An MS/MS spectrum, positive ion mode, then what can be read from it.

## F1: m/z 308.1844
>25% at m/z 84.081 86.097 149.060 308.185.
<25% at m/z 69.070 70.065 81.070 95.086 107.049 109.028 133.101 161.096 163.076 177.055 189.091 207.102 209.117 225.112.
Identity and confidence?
Composition C17H26NO4+; not identified further. It comes off at 134 s.

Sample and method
Source: Mus musculus
Instrument: Q Exactive
Preparation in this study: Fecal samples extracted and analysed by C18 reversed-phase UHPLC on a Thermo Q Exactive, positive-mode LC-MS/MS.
Treatment: control (no sleep disruption)
Time: before sleep disruption
Latitude and longitude as deposited: 42.06 N, 87.67 W
Method: C18 RP UHPLC, Q Exactive, positive mode
Material: feces
Strain: C57BL/6N
Medium: regular chow diet
Data set: ONR MouseStudy
Repository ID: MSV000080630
